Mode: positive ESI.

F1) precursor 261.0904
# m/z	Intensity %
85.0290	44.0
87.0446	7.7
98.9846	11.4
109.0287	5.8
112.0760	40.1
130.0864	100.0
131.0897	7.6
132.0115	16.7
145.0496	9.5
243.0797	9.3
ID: Ion formula probably C10H17N2O4S+. Estimated probability 0.70. Elutes at 24 s.

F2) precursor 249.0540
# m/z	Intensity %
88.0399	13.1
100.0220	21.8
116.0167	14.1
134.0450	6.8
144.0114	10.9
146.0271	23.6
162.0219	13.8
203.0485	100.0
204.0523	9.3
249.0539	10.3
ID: Ion C8H13N2O5S+, likely [M+H]+ of C8H12N2O5S; structure open. Likely class: Carboxylic acids and derivatives. Estimated probability 0.96. Elutes at 24 s.
Possible structures for C8H12N2O5S [M+H]+ (probability): CC1(C(=O)O)NC(C(=O)NCC(=O)O)CS1 (in silico), p=17%; O=C(O)CNC(=O)C1CSCC(C(=O)O)N1 (in silico), p=3%; not listed, p=80%

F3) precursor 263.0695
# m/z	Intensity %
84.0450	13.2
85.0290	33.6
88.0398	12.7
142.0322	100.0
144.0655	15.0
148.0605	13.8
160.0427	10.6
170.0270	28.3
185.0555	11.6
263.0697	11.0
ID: Assigned ions: 170.0270 C7H8NO2S+, 148.0605 C5H10NO4+, 144.0655 C6H10NO3+, 142.0322 C6H8NOS+, 85.0290 C4H5O2+, 84.0450 C4H6NO+. Ion formula probably C9H15N2O5S+. Estimated probability 0.71. Elutes at 29 s.

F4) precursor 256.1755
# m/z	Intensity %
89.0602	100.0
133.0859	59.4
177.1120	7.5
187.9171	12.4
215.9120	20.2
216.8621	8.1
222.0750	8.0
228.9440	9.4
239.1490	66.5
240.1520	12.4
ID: Ion formula C10H26NO6+; adduct and structure open. Another ion of the same compound would help confirm this. Estimated probability 0.98. Elutes at 61 s.

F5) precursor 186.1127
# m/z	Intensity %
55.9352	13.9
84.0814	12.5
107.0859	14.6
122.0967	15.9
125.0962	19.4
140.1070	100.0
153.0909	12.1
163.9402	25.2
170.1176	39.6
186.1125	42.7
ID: Ion C9H16NO3+, likely [M+H]+ of C9H15NO3; structure open. Estimated probability 0.71. Elutes at 157 s.

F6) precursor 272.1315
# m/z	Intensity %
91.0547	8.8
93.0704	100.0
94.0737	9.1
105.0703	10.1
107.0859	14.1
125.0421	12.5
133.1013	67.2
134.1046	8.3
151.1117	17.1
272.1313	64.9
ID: Ion formula probably C13H22NO3S+. Estimated probability 0.78. Elutes at 167 s.

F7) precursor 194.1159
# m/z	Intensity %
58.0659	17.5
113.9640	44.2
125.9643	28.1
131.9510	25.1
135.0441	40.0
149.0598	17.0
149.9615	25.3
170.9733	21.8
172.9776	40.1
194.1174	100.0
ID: No confident match or formula. Elutes at 201 s.

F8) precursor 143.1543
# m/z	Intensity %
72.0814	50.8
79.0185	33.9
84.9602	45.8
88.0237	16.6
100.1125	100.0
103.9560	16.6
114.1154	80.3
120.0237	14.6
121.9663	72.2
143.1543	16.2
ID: Assigned ions: 100.1125 C6H14N+, 72.0814 C4H10N+. Ion formula C8H19N2+; adduct and structure open. Estimated probability 0.90. Elutes at 258 s.

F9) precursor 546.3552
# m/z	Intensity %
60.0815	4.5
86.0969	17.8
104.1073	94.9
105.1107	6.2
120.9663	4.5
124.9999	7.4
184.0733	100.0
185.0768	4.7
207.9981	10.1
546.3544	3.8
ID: LPC 20:3, C28H52NO7P, [M+H]+; lysophosphatidylcholine by its class-specific fragments. Elutes at 317 s.

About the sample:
Organism: Homo sapiens
Acquired on: Q Exactive
Study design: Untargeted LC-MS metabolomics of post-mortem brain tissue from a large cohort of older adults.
Material: brain tissue
Project: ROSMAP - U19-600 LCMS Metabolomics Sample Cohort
Keywords: brain
